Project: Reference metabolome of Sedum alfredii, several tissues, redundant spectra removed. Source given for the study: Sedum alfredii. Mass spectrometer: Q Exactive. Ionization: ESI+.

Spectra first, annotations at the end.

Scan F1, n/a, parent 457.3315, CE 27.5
intermediate (5-30%) at m/z 175.1484 [C13H19+] 393.3163 [C28H41O+ loss of CH2O2 + H2O] 135.1170 [C10H15+] 131.0859 [C10H11+] 67.0552 [C5H7+] 91.0549 [C7H7+] 173.1326 [C13H17+].
dominant (>30%) at m/z 203.1797 [C15H23+] 119.0859 [C9H11+] 95.0862 [C7H11+] 107.0861 [C8H11+] 105.0704 [C8H9+] 457.3333 [C29H45O4+ (precursor)] 121.1015 [C9H13+] 133.1014 [C10H13+] 189.1640 [C14H21+] 187.1483 [C14H19+] 411.3263 [C28H43O2+ loss of CH2O2] 163.1484 [C12H19+] 93.0705 [C7H9+] 81.0707 [C6H9+] 149.1327 [C11H17+] 109.1016 [C8H13+] 145.1012 [C11H13+] 201.1639 [C15H21+] 161.1326 [C12H17+] 147.1170 [C11H15+] 177.1641 [C13H21+].
Scan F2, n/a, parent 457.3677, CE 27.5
intermediate (5-30%) at m/z 191.1799 [C14H23+] 149.0964 [C10H13O+] 121.1017 [C9H13+] 95.0861 [C7H11+] 107.0861 [C8H11+] 119.0856 [C9H11+] 109.1019 [C8H13+] 81.0705 [C6H9+] 93.0703 [C7H9+] 135.1171 [C10H15+] 105.0702 [C8H9+] 133.1010 [C10H13+] 147.1167 [C11H15+] 123.1170 [C9H15+] 165.1278 [C11H17O+] 67.0551 [C5H7+] 91.0546 [C7H7+] 257.2256 79.0549 [C6H7+] 69.0707 [C5H9+] 217.1592 [C15H21O+] 189.1644 [C14H21+] 163.1115 [C11H15O+] 163.1483 [C12H19+] 159.1165 [C12H15+] 55.0550 [C4H7+].
dominant (>30%) at m/z 439.3576 [C30H47O2+ loss of H2O] 421.3463.
Scan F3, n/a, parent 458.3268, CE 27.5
intermediate (5-30%) at m/z 145.1013 [C11H13+] 131.0858 [C10H11+] 117.0702 [C9H9+] 81.0706 [C6H9+] 458.3265 [C28H44NO4+ (precursor)] 119.0859 [C9H11+] 105.0704 [C8H9+] 91.0549 [C7H7+] 159.1170 [C12H15+] 70.0660 [C4H8N+] 67.0551 [C5H7+] 93.0705 [C7H9+] 79.0550 [C6H7+] 95.0861 [C7H11+] 55.0551 [C4H7+] 107.0860 [C8H11+] 98.0970 [C6H12N+] 173.1326 [C13H17+] 133.1014 [C10H13+] 69.0708 [C5H9+] 143.0855 [C11H11+] 174.1277 [C12H16N+] 129.0702 [C10H9+] 187.1487 [C14H19+] 230.1909 [C16H24N+] 157.1015 [C12H13+].
dominant (>30%) at m/z 412.3213 [C27H42NO2+ loss of CH2O2] 343.2633 [C23H35O2+].
Scan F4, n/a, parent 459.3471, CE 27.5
minor (<5%) at m/z 95.0860 [C7H11+] 119.0859 [C9H11+] 70.0659.
intermediate (5-30%) at m/z 137.0962 [C9H13O+] 121.0650 [C8H9O+] 109.1016 [C8H13+] 98.0970 81.0706 [C6H9+] 67.0551 [C5H7+].
dominant (>30%) at m/z 165.0912 [C10H13O2+].
Scan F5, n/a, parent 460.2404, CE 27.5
minor (<5%) at m/z 301.1510 [C12H21N4O5+].
intermediate (5-30%) at m/z 87.0559 [C3H7N2O+] 88.0400 [C3H6NO2+] 143.0452 [C5H7N2O3+] 202.0824 [C7H12N3O4+] 84.0815 [C5H10N+] 184.0721 [C7H10N3O3+] 185.0558 [C7H9N2O4+] 70.0660 [C4H8N+] 55.0551 [C4H7+] 98.0241 [C4H4NO2+] 231.1705 [C11H23N2O3+] 70.0295 [C3H4NO+] 167.0453 [C7H7N2O3+] 129.1023 [C6H13N2O+] 187.1078 [C8H15N2O3+] 84.0451 [C4H6NO+] 97.0401 [C4H5N2O+] 157.0610 [C6H9N2O3+] 98.0970 [C6H12N+] 139.0501 [C6H7N2O2+] 224.1027 [C10H14N3O3+] 74.0608 [C3H8NO+] 114.0556 [C5H8NO2+].
dominant (>30%) at m/z 72.0816 [C4H10N+] 230.0773 [C8H12N3O5+] 329.1457 [C13H21N4O6+] 86.0971 [C5H12N+].
Scan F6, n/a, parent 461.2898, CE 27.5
intermediate (5-30%) at m/z 145.1012 [C11H13+] 119.0857 [C9H11+] 155.0855 [C12H11+] 157.1012 [C12H13+] 107.0859 [C8H11+] 69.0707 [C5H9+] 133.1013 [C10H13+] 121.0652 [C8H9O+] 169.1012 [C13H13+] 171.1171 [C13H15+] 141.0699 [C11H9+].
dominant (>30%) at m/z 461.2900 [C27H41O6+ (precursor)] 443.2793 [C27H39O5+ loss of H2O] 369.2426 [C24H33O3+ loss of C3H8O3] 91.0548 [C7H7+] 67.0551 [C5H7+] 105.0704 [C8H9+] 81.0706 [C6H9+] 79.0549 [C6H7+] 131.0857 [C10H11+] 93.0704 [C7H9+] 129.0701 [C10H9+] 387.2529 351.2319 [C24H31O2+] 117.0702 [C9H9+] 143.0856 [C11H11+] 95.0860 [C7H11+] 55.0551 [C4H7+].
Scan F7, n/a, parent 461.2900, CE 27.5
intermediate (5-30%) at m/z 107.0860 [C8H11+] 55.0552 [C4H7+] 157.1013 [C12H13+] 387.2535 [C24H35O4+ loss of C3H6O2] 133.1015 [C10H13+] 141.0700 [C11H9+] 169.1015 [C13H13+] 69.0707 [C5H9+] 83.0862 [C6H11+] 181.1013 [C14H13+].
dominant (>30%) at m/z 443.2800 [C27H39O5+ loss of H2O] 461.2904 [C27H41O6+ (precursor)] 91.0549 [C7H7+] 67.0551 [C5H7+] 105.0704 [C8H9+] 79.0550 [C6H7+] 81.0706 [C6H9+] 131.0858 [C10H11+] 351.2325 [C24H31O2+] 129.0702 [C10H9+] 93.0705 [C7H9+] 369.2425 [C24H33O3+ loss of C3H8O3] 117.0703 [C9H9+] 143.0856 [C11H11+] 95.0862 [C7H11+] 155.0858 [C12H11+] 119.0859 [C9H11+] 145.1013 [C11H13+].
Scan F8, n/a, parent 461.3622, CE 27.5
intermediate (5-30%) at m/z 55.0551 [C4H7+] 159.1170 [C12H15+] 109.1017 [C8H13+] 205.1224 [C13H17O2+] 151.0755 [C9H11O2+] 97.1018 [C7H13+] 85.1019 [C6H13+] 397.3473 [C28H45O+ loss of CH2O2 + H2O] 109.0652 [C7H9O+] 145.1012 [C11H13+] 111.1171 [C8H15+] 67.0550 [C5H7+] 107.0859 [C8H11+] 425.3426 [C29H45O2+ loss of 2 H2O] 127.0391 [C6H7O3+] 121.1014 [C9H13+].
dominant (>30%) at m/z 137.0598 [C8H9O2+] 81.0706 [C6H9+] 173.0963 [C12H13O+] 57.0708 [C4H9+] 383.3313 [C27H43O+ loss of C2H6O3] 95.0861 [C7H11+] 187.1117 [C13H15O+] 69.0707 [C5H9+] 401.3420 [C27H45O2+ loss of C2H4O2] 71.0863 [C5H11+] 83.0863 [C6H11+] 443.3523 [C29H47O3+ loss of H2O].
Scan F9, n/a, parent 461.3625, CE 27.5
intermediate (5-30%) at m/z 397.3468 [C28H45O+ loss of CH2O2 + H2O] 85.1019 [C6H13+] 151.0754 [C9H11O2+] 425.3425 [C29H45O2+ loss of 2 H2O] 127.0393 [C6H7O3+] 67.0550 [C5H7+] 111.1173 [C8H15+] 109.0653 [C7H9O+] 123.1171 [C9H15+] 121.1013 [C9H13+] 79.0548 [C6H7+].
dominant (>30%) at m/z 137.0599 [C8H9O2+] 81.0706 [C6H9+] 173.0963 [C12H13O+] 383.3311 [C27H43O+ loss of C2H6O3] 57.0708 [C4H9+] 187.1119 [C13H15O+] 401.3417 [C27H45O2+ loss of C2H4O2] 95.0861 [C7H11+] 71.0864 [C5H11+] 69.0707 [C5H9+] 443.3525 [C29H47O3+ loss of H2O] 83.0862 [C6H11+] 159.1170 [C12H15+] 109.1017 [C8H13+] 55.0551 [C4H7+] 97.1019 [C7H13+] 205.1226 [C13H17O2+].
Scan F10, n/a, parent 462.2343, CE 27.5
intermediate (5-30%) at m/z 110.0716 247.1326 70.0659 121.0650 [C8H9O+] 84.0814 72.0815 175.0754 [C11H11O2+] 119.0860 [C9H11+] 135.0806 [C9H11O+] 203.1065 [C13H15O2+] 84.0450 105.0703 [C8H9+] 201.1272 [C14H17O+] 85.0291 [C4H5O2+] 87.1003 159.1170 [C12H15+] 95.0498 [C6H7O+] 187.1113 229.1220 129.1026 120.0810 159.0808 [C11H11O+] 60.0452 69.0343 [C4H5O+] 93.0704 [C7H9+] 147.0806 [C10H11O+].
dominant (>30%) at m/z 265.1435 [C15H21O4+] 86.0971.
Scan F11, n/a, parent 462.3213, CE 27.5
dominant (>30%) at m/z 67.0550 [C5H7+] 81.0705 [C6H9+] 93.0704 [C7H9+] 119.0857 [C9H11+] 95.0861 [C7H11+] 107.0864 [C8H11+] 121.0650 [C8H9O+] 79.0548 [C6H7+] 91.0547 [C7H7+] 105.0704 [C8H9+] 55.0550 [C4H7+] 133.1007 [C10H13+] 131.0849 337.7251 123.0532 140.8311 334.2337 310.2862 81.0340 [C5H5O+] 70.0660 [C4H8N+] 199.1482 [C15H19+] 88.1022.
Scan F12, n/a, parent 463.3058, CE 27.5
intermediate (5-30%) at m/z 107.0859 [C8H11+] 145.1012 [C11H13+] 55.0552 [C4H7+] 129.0699 [C10H9+] 133.1015 [C10H13+] 69.0708 [C5H9+] 143.0856 [C11H11+] 121.1014 [C9H13+] 343.2633 [C23H35O2+] 109.1015 [C8H13+] 157.1012 [C12H13+] 159.1167 [C12H15+] 155.0854 [C12H11+].
dominant (>30%) at m/z 445.2953 [C27H41O5+ loss of H2O] 463.3057 [C27H43O6+ (precursor)] 105.0704 [C8H9+] 91.0548 [C7H7+] 81.0706 [C6H9+] 67.0551 [C5H7+] 93.0704 [C7H9+] 79.0550 [C6H7+] 389.2689 [C24H37O4+ loss of C3H6O2] 131.0857 [C10H11+] 371.2579 95.0861 [C7H11+] 119.0858 [C9H11+] 353.2473 117.0703 [C9H9+].
Scan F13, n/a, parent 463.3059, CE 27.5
intermediate (5-30%) at m/z 91.0549 [C7H7+] 95.0861 [C7H11+] 69.0707 [C5H9+] 195.1381 [C12H19O2+] 121.1014 [C9H13+] 55.0552 [C4H7+] 133.1014 [C10H13+] 83.0862 [C6H11+] 159.1170 [C12H15+] 117.0703 [C9H9+] 105.0705 [C8H9+] 131.0857 [C10H11+] 97.0655 [C6H9O+] 135.1169 [C10H15+] 111.0809 [C7H11O+] 177.1275 [C12H17O+] 445.2969 [C27H41O5+ loss of H2O] 95.0498 [C6H7O+] 83.0500 [C5H7O+] 109.1015 [C8H13+] 57.0344 [C3H5O+].
dominant (>30%) at m/z 463.3067 [C27H43O6+ (precursor)] 81.0706 [C6H9+] 67.0551 [C5H7+] 93.0705 [C7H9+] 79.0550 [C6H7+] 107.0860 [C8H11+] 149.1327 [C11H17+].
Scan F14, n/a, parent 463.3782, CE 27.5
intermediate (5-30%) at m/z 71.0864 [C5H11+] 69.0707 [C5H9+] 417.3727 [C28H49O2+ loss of CH2O2] 95.0862 [C7H11+] 81.0705 [C6H9+] 83.0863 [C6H11+] 177.0912 [C11H13O2+] 109.0653 [C7H9O+] 347.3314 [C24H43O+] 125.0602 [C7H9O2+] 55.0551 [C4H7+] 85.1018 [C6H13+] 123.0807 [C8H11O+] 97.1017 [C7H13+] 319.2999 [C22H39O+] 151.0757 [C9H11O2+] 109.1018 [C8H13+] 93.0708 [C7H9+] 67.0551 [C5H7+] 105.0702 [C8H9+] 79.0549 [C6H7+] 91.0548 [C7H7+] 301.2892 [C22H37+].
dominant (>30%) at m/z 139.0754 [C8H11O2+] 463.3783 [C29H51O4+ (precursor)] 445.3681 [C29H49O3+ loss of H2O] 127.0756 [C7H11O2+] 57.0708 [C4H9+].
Scan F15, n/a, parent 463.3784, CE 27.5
intermediate (5-30%) at m/z 125.0599 [C7H9O2+] 127.0756 [C7H11O2+] 83.0861 [C6H11+] 55.0550 [C4H7+] 417.3707 137.0599 [C8H9O2+] 95.0860 [C7H11+] 97.1016 [C7H13+] 109.1015 [C8H13+] 123.0807 [C8H11O+] 151.0756 [C9H11O2+] 85.1019 [C6H13+] 135.0810 [C9H11O+] 319.2990 177.0908 [C11H13O2+] 67.0550 [C5H7+] 109.0651 [C7H9O+] 111.1173 [C8H15+] 105.0704 [C8H9+] 137.0963 [C9H13O+] 107.0860 [C8H11+].
dominant (>30%) at m/z 463.3787 [C29H51O4+ (precursor)] 139.0753 [C8H11O2+] 445.3686 [C29H49O3+ loss of H2O] 57.0708 [C4H9+] 69.0708 [C5H9+] 71.0864 [C5H11+] 81.0705 [C6H9+].
Scan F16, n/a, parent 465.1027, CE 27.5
minor (<5%) at m/z 153.0184 [C7H5O4+].
intermediate (5-30%) at m/z 85.0291 [C4H5O2+] 229.0499 [C13H9O4+].
dominant (>30%) at m/z 303.0501 [C15H11O7+].
Scan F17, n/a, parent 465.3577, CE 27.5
intermediate (5-30%) at m/z 69.0707 [C5H9+] 57.0708 [C4H9+] 83.0863 [C6H11+] 55.0551 [C4H7+] 97.1017 [C7H13+] 71.0864 [C5H11+] 173.1176 [C9H17O3+] 111.0442 [C6H7O2+] 81.0707 [C6H9+] 125.0601 [C7H9O2+] 85.1020 [C6H13+] 95.0862 [C7H11+] 107.0858 [C8H11+] 125.0238 [C6H5O3+] 83.0498 [C5H7O+] 181.0497 [C9H9O4+] 181.0862 [C10H13O3+] 339.2179 [C19H31O5+] 167.0707 [C9H11O3+] 255.1236 [C13H19O5+] 419.3524 [C27H47O3+ loss of CH2O2] 79.0549 [C6H7+] 209.1177 [C12H17O3+].
dominant (>30%) at m/z 465.3580 [C28H49O5+ (precursor)] 153.0547 [C8H9O3+] 199.0603 [C9H11O5+] 67.0551 [C5H7+] 109.1016 [C8H13+].
Scan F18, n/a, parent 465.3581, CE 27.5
intermediate (5-30%) at m/z 71.0863 [C5H11+] 57.0708 [C4H9+] 69.0707 [C5H9+] 67.0551 [C5H7+] 83.0862 [C6H11+] 109.1018 [C8H13+] 55.0552 [C4H7+] 111.0445 [C6H7O2+] 95.0861 [C7H11+] 125.0599 [C7H9O2+] 85.1019 [C6H13+] 81.0706 [C6H9+] 419.3509 107.0862 [C8H11+] 125.0236 [C6H5O3+] 97.1021 [C7H13+] 89.0603 181.0498 [C9H9O4+] 127.0395 [C6H7O3+] 339.2167 [C19H31O5+] 83.0497 [C5H7O+] 181.0856 [C10H13O3+] 93.0705 [C7H9+] 167.0703 [C9H11O3+] 325.2020 [C18H29O5+].
dominant (>30%) at m/z 465.3579 [C28H49O5+ (precursor)] 153.0547 [C8H9O3+] 199.0603 [C9H11O5+].
Scan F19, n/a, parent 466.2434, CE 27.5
intermediate (5-30%) at m/z 119.0495 [C8H7O+] 158.1540 [C9H20NO+] 140.1435 [C9H18N+] 91.0549 [C7H7+].
dominant (>30%) at m/z 147.0441 [C9H7O2+] 466.2440 [C24H36NO8+ (precursor)] 98.0969 [C6H12N+].
Scan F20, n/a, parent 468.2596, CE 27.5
minor (<5%) at m/z 67.0551 [C5H7+].
intermediate (5-30%) at m/z 450.2491 [C24H36NO7+ loss of H2O] 158.1541 [C9H20NO+] 85.0291 [C4H5O2+] 304.1908 [C18H26NO3+] 71.0500 [C4H7O+] 70.0660 [C4H8N+].
dominant (>30%) at m/z 98.0970 [C6H12N+] 468.2596 [C24H38NO8+ (precursor)] 140.1435 [C9H18N+] 147.0442 [C9H7O2+].

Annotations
F1 (457.3315): Formula only (level 4): ion C29H45O4+; adduct uncertain.
F2 (457.3677): Ion C30H49O3+, likely [M+H]+ of C30H48O3; structure open.
Chance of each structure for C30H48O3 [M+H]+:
  CC12CCC3C(C)(C)C(O)CCC3(C)C1CCC1C(=CC(=O)C3C(C)(C)C(O)CCC13C)C2 (0.16)
  something else (0.84)
F3 (458.3268): Composition C28H44NO4+; not identified further.
F4 (459.3471): Composition C29H47O4+; not identified further.
F5 (460.2404): Ion C19H34N5O8+, likely [M+H]+ of C19H33N5O8; structure open.
Chance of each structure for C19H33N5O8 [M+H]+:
  CC(C)CC(NC(=O)C(NC(=O)C(CC(=O)O)NC(=O)C(N)CC(N)=O)C(C)C)C(=O)O (in silico) (0.09)
  CCC(C)C(NC(=O)C(NC(=O)C(CC(=O)O)NC(=O)C(N)CC(N)=O)C(C)C)C(=O)O (in silico) (0.03)
  something else (0.88)
F6 (461.2898): Composition C27H41O6+; not identified further.
F7 (461.2900): Composition C27H41O6+; not identified further.
F8 (461.3622): Composition C29H49O4+; not identified further.
F9 (461.3625): Composition C29H49O4+; not identified further.
F10 (462.2343): Composition C21H36NO10+; not identified further.
F11 (462.3213): Composition C27H44NO5+; not identified further.
Chance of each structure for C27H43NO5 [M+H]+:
  CC(CCC(=O)NC(CO)C(=O)O)C1CCC2C3CC=C4CC(O)CCC4(C)C3CCC12C (0.17)
  something else (0.83)
F12 (463.3058): Composition C27H43O6+; not identified further.
F13 (463.3059): Composition C27H43O6+; not identified further.
F14 (463.3782): Composition C29H51O4+; not identified further.
F15 (463.3784): Composition C29H51O4+; not identified further.
Chance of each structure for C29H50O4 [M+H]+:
  CC1=C(C)C(=O)C2(CCC(C)(O)CCCC(C)CCCC(C)CCCC(C)C)OC2(C)C1=O (0.13)
  Alpha-Tocospiro A, CC(=O)C1(O)C(C)=C(C)C(=O)C12CCC(C)(CCCC(C)CCCC(C)CCCC(C)C)O2 (0.13)
  CC1=C(CCC(C)(O)CCCC(C)CCCC(C)CCCC(C)C)C(=O)C2(C)OC2(C)C1=O (0.10)
  CC1=C2CCC(C)(CCCC(C)CCCC(C)CCCC(C)C)OC23OC3(C)C(C)(O)C1=O (0.08)
  CC1=C(C)C(=O)C2(C)OC(C)(CCCC(C)CCCC(C)CCCC(C)C)CCC2(O)C1=O (0.07)
  something else (0.49)
F16 (465.1027): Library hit: Hyperoside; C21H20O12; [M+H]+; O=c1c(OC2OC(CO)C(O)C(O)C2O)c(-c2ccc(O)c(O)c2)oc2cc(O)cc(O)c12. Alternative with the same formula: Isoquercitroside (O=c1c(OC2OC(C(O)CO)C(O)C2O)c(-c2ccc(O)c(O)c2)oc2cc(O)cc(O)c12).
F17 (465.3577): Composition C28H49O5+; not identified further.
F18 (465.3581): Composition C28H49O5+; not identified further.
F19 (466.2434): Tentative composition C24H36NO8+.
F20 (468.2596): Composition C24H38NO8+; not identified further.
